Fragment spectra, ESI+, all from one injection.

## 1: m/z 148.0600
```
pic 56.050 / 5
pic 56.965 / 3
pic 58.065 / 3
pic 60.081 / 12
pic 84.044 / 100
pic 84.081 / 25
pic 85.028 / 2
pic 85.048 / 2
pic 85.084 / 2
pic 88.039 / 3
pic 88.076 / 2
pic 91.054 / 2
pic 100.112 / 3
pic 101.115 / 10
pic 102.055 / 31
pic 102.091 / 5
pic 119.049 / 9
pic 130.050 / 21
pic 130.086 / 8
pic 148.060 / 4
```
The ion is C5H10NO4+. Class: Carboxylic acids and derivatives. Retention time: 20 s.
Fragment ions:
56.050 = C3H6N+
60.081 = C3H10N+
84.044 = C4H6NO+
102.055 = C4H8NO2+
130.050 = C5H8NO3+
148.060 = C5H10NO4+ (precursor)

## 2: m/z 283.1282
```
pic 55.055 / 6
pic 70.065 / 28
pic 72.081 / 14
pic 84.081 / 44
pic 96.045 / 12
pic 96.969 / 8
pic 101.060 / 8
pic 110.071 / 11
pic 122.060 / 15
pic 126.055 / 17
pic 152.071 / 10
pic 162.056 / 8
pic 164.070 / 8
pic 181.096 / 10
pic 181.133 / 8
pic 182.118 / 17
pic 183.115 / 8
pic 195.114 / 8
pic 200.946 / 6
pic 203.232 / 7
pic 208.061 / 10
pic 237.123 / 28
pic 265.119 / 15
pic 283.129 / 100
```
Tentative composition C13H19N2O5+. Retention time: 35 s.
Fragment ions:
55.055 = C4H7+
70.065 = C4H8N+
72.081 = C4H10N+
84.081 = C5H10N+
96.045 = C5H6NO+
101.060 = C5H9O2+
122.060 = C7H8NO+
126.055 = C6H8NO2+
152.071 = C8H10NO2+
162.056 = C9H8NO2+
164.070 = C9H10NO2+
181.096 = C9H13N2O2+
181.133 = C10H17N2O+
182.118 = C10H16NO2+
237.123 = C12H17N2O3+
265.119 = C13H17N2O4+
283.129 = C13H19N2O5+ (precursor)

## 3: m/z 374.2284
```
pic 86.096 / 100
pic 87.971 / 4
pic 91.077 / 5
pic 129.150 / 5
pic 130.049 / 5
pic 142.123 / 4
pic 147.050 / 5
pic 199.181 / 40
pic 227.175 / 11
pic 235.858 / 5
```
Likely formula C17H31N3O6 ([M+H]+, ion C17H32N3O6+). Retention time: 83 s.
Candidates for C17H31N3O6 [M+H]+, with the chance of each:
Ile-Ile-Glu, CCC(C)C(N)C(=O)NC(C(=O)NC(CCC(=O)O)C(=O)O)C(C)CC (6%)
Leu-Leu-Glu, CC(C)CC(N)C(=O)NC(CC(C)C)C(=O)NC(CCC(=O)O)C(=O)O (6%)
Ile-Leu-Glu, CCC(C)C(N)C(=O)NC(CC(C)C)C(=O)NC(CCC(=O)O)C(=O)O (5%)
something else (83%)
Fragment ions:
86.096 = C5H12N+
130.049 = C5H8NO3+
142.123 = C8H16NO+
199.181 = C11H23N2O+
227.175 = C12H23N2O2+

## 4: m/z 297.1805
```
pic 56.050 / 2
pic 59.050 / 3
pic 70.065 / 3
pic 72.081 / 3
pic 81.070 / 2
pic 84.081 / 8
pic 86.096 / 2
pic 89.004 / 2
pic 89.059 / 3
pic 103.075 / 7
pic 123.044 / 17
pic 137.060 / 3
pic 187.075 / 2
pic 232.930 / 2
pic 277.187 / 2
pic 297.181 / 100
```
The ion is C15H25N2O4+. Retention time: 147 s.
Fragment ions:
56.050 = C3H6N+
59.050 = C3H7O+
70.065 = C4H8N+
72.081 = C4H10N+
81.070 = C6H9+
84.081 = C5H10N+
86.096 = C5H12N+
103.075 = C5H11O2+
123.044 = C7H7O2+
137.060 = C8H9O2+
187.075 = C12H11O2+
297.181 = C15H25N2O4+ (precursor)

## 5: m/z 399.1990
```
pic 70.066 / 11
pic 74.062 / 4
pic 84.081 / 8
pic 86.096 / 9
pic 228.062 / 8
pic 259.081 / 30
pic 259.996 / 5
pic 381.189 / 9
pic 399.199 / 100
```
Formula only (level 4): C22H24F2N4O, [M+H]+. Retention time: 180 s.
Fragment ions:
70.066 = C4H8N+
84.081 = C5H10N+
86.096 = C5H12N+
228.062 = C14H8F2N+
259.081 = C15H11F2NO+•
381.189 = C22H23F2N4+
399.199 = C22H25F2N4O+ (precursor)

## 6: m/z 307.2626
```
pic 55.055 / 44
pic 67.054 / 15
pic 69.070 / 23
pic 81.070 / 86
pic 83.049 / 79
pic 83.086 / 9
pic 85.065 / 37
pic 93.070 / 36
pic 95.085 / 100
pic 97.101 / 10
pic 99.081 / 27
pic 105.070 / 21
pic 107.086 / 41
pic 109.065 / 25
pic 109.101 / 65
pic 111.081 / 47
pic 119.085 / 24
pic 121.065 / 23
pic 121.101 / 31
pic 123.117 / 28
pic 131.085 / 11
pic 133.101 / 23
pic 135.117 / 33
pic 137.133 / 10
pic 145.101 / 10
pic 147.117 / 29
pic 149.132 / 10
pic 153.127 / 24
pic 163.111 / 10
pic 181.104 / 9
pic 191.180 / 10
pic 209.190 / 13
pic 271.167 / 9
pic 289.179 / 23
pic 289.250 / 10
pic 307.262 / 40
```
Likely formula C20H34O2 ([M+H]+, ion C20H35O2+). Retention time: 203 s.
Fragment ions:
55.055 = C4H7+
67.054 = C5H7+
69.070 = C5H9+
81.070 = C6H9+
83.049 = C5H7O+
83.086 = C6H11+
85.065 = C5H9O+
93.070 = C7H9+
95.085 = C7H11+
97.101 = C7H13+
99.081 = C6H11O+
105.070 = C8H9+
107.086 = C8H11+
109.065 = C7H9O+
109.101 = C8H13+
111.081 = C7H11O+
119.085 = C9H11+
121.065 = C8H9O+
121.101 = C9H13+
123.117 = C9H15+
131.085 = C10H11+
133.101 = C10H13+
135.117 = C10H15+
137.133 = C10H17+
145.101 = C11H13+
147.117 = C11H15+
149.132 = C11H17+
153.127 = C10H17O+
163.111 = C11H15O+
191.180 = C14H23+
209.190 = C14H25O+
307.262 = C20H35O2+ (precursor)

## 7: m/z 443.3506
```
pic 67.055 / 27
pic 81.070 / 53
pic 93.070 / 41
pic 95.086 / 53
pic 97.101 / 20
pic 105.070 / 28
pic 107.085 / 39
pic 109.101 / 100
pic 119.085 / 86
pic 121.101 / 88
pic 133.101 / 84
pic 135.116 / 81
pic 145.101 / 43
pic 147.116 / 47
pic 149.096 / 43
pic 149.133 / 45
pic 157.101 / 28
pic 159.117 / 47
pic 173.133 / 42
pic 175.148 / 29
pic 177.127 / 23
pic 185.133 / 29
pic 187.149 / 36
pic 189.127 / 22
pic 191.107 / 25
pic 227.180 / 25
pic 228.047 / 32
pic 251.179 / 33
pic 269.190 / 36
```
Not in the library, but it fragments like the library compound (COC(=O)CCC(C)C1CCC2C3CCC4C=CCCC4(C)C3CC(O)C12C) offset by +54.0470 = +C4H6. Formula C29H46O3, [M+H]+. Treat the relationship as a lead only. Retention time: 302 s.
Fragment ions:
67.055 = C5H7+
81.070 = C6H9+
93.070 = C7H9+
95.086 = C7H11+
105.070 = C8H9+
107.085 = C8H11+
109.101 = C8H13+
119.085 = C9H11+
121.101 = C9H13+
133.101 = C10H13+
135.116 = C10H15+
145.101 = C11H13+
147.116 = C11H15+
149.133 = C11H17+
159.117 = C12H15+
173.133 = C13H17+
175.148 = C13H19+
185.133 = C14H17+
187.149 = C14H19+
189.127 = C13H17O+

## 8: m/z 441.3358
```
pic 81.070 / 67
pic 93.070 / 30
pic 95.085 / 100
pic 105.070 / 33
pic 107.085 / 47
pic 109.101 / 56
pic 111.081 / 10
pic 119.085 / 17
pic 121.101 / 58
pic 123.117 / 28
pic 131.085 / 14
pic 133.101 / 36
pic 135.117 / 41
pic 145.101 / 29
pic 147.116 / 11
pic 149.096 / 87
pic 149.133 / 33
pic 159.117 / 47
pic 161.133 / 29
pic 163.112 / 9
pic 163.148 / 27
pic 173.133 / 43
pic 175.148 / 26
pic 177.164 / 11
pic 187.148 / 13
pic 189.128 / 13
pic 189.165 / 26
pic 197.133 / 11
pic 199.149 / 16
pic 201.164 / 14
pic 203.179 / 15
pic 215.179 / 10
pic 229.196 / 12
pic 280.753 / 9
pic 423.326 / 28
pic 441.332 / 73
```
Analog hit: Trametenolic acid | CC(C)=CCCC(C(=O)O)C1CCC2(C)C3=C(CCC12C)C1(C)CCC(O)C(C)(C)C1CC3 | [M+H-H2O]+ | delta +1.9793 | +O -CH2. That gives C29H45O3+. Treat the relationship as a lead only. Retention time: 332 s.
Fragment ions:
81.070 = C6H9+
93.070 = C7H9+
95.085 = C7H11+
105.070 = C8H9+
107.085 = C8H11+
109.101 = C8H13+
111.081 = C7H11O+
119.085 = C9H11+
121.101 = C9H13+
123.117 = C9H15+
131.085 = C10H11+
133.101 = C10H13+
135.117 = C10H15+
145.101 = C11H13+
147.116 = C11H15+
149.096 = C10H13O+
149.133 = C11H17+
159.117 = C12H15+
161.133 = C12H17+
163.112 = C11H15O+
173.133 = C13H17+
175.148 = C13H19+
187.148 = C14H19+
189.128 = C13H17O+
199.149 = C15H19+
201.164 = C15H21+
203.179 = C15H23+
441.332 = C29H45O3+ (precursor)

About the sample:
Source: Mus musculus
MS platform: Q Exactive
Extract: methanol-water (1:1)
Method: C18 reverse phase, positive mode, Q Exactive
Strain: C57BL/6N
Sleep: ad libitum
Latitude and longitude as deposited: 42.06 N, 87.67 W
Treatment: BBS (control)
Time: pre sleep deprivation
Material: stool
Title: ONR Primary - Stool
Tags: sleep, GNPS, ONR, Stool, Metabolomics
